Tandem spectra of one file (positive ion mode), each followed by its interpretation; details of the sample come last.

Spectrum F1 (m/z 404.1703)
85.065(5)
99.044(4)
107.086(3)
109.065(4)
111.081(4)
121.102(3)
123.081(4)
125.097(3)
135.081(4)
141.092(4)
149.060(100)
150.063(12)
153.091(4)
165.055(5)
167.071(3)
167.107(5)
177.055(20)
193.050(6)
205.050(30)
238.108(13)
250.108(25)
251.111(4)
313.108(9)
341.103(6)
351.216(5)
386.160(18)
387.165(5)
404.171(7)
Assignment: Ion formula C21H26NO7+; adduct and structure open. It comes off at 2.9 min.
Fragment ions: 404.171 = C21H26NO7+ (precursor); 386.160 = C21H24NO6+ loss of H2O; 341.103 = C19H17O6+ loss of C2H9NO; 313.108 = C18H17O5+ loss of C3H9NO2; 250.108 = C13H16NO4+; 238.108 = C12H16NO4+; 205.050 = C11H9O4+; 193.050 = C10H9O4+; 177.055 = C10H9O3+; 167.107 = C10H15O2+; 165.055 = C9H9O3+; 149.060 = C9H9O2+; 111.081 = C7H11O+; 85.065 = C5H9O+

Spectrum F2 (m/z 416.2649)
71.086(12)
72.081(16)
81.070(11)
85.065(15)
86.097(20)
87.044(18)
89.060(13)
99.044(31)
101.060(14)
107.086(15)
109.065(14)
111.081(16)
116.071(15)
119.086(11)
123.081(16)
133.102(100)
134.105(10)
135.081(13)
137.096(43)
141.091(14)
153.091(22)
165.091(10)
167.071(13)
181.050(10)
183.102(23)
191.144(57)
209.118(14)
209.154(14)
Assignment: Ion C21H38NO7+, likely [M+NH4]+ of C21H34O7; structure open. It comes off at 2.9 min.
Fragment ions: 209.154 = C13H21O2+; 209.118 = C12H17O3+; 191.144 = C13H19O+; 183.102 = C10H15O3+; 181.050 = C9H9O4+; 167.071 = C9H11O3+; 165.091 = C10H13O2+; 153.091 = C9H13O2+; 141.091 = C8H13O2+; 137.096 = C9H13O+; 135.081 = C9H11O+; 133.102 = C10H13+; 123.081 = C8H11O+; 119.086 = C9H11+; 111.081 = C7H11O+; 109.065 = C7H9O+; 107.086 = C8H11+; 101.060 = C5H9O2+; 99.044 = C5H7O2+; 89.060 = C4H9O2+; 87.044 = C4H7O2+; 85.065 = C5H9O+; 81.070 = C6H9+; 71.086 = C5H11+

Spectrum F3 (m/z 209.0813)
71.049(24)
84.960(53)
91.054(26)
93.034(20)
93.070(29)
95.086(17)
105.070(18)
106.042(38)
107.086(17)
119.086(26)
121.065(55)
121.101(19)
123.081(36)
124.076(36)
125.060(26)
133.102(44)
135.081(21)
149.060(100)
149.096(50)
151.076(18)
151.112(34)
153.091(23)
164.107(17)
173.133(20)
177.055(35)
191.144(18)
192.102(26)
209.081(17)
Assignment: Ion formula C11H13O4+; adduct and structure open. It comes off at 3.0 min.
Ranked candidates: Genipin, COC(=O)C1=COC(O)C2C(CO)=CCC12 as [M+H-H2O]+ (0.30); dimethyl cyclohepta-2,4,7-triene-1,2-dicarboxylate, COC(=O)C1=CC=CCC=C1C(=O)OC as [M+H]+ (0.08); none of these (0.62)
Fragment ions: 209.081 = C11H13O4+ (precursor); 177.055 = C10H9O3+ loss of CH4O; 153.091 = C9H13O2+ loss of C2O2; 151.076 = C9H11O2+ loss of C2H2O2; 149.060 = C9H9O2+ loss of C2H4O2; 135.081 = C9H11O+ loss of C2H2O3; 125.060 = C7H9O2+ loss of C4H4O2; 123.081 = C8H11O+ loss of C3H2O3; 121.101 = C9H13+ loss of C2O4; 121.065 = C8H9O+ loss of C3H4O3; 119.086 = C9H11+ loss of C2H2O4; 107.086 = C8H11+; 106.042 = C7H6O+•; 105.070 = C8H9+; 95.086 = C7H11+; 93.070 = C7H9+; 93.034 = C6H5O+; 91.054 = C7H7+; 71.049 = C4H7O+

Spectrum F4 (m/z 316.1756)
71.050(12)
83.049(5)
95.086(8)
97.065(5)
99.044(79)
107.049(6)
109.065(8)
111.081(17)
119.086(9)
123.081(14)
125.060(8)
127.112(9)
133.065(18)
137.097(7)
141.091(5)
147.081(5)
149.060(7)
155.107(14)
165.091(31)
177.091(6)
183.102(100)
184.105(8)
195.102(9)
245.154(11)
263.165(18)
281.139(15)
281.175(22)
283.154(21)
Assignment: Ion C15H26NO6+, likely [M+NH4]+ of C15H22O6; structure open. It comes off at 3.0 min.
Fragment ions: 281.139 = C15H21O5+ loss of H2O + NH3; 195.102 = C11H15O3+; 183.102 = C10H15O3+; 165.091 = C10H13O2+; 155.107 = C9H15O2+; 149.060 = C9H9O2+; 147.081 = C10H11O+; 141.091 = C8H13O2+; 137.097 = C9H13O+; 133.065 = C9H9O+; 127.112 = C8H15O+; 125.060 = C7H9O2+; 123.081 = C8H11O+; 119.086 = C9H11+; 111.081 = C7H11O+; 109.065 = C7H9O+; 107.049 = C7H7O+; 99.044 = C5H7O2+; 97.065 = C6H9O+; 95.086 = C7H11+; 83.049 = C5H7O+; 71.050 = C4H7O+

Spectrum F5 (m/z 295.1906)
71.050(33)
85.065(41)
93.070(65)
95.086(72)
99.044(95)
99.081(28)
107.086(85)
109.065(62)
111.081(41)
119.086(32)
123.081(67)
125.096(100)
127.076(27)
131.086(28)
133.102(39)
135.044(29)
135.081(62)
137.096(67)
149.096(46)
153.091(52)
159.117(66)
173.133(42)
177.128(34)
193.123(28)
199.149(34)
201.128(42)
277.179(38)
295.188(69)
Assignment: Not annotated. It comes off at 3.1 min.

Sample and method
Source: Homo sapiens
Instrument: Q Exactive
Study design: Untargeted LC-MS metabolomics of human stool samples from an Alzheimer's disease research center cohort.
Material: stool
Study: U19 Stanford ADRC Samples
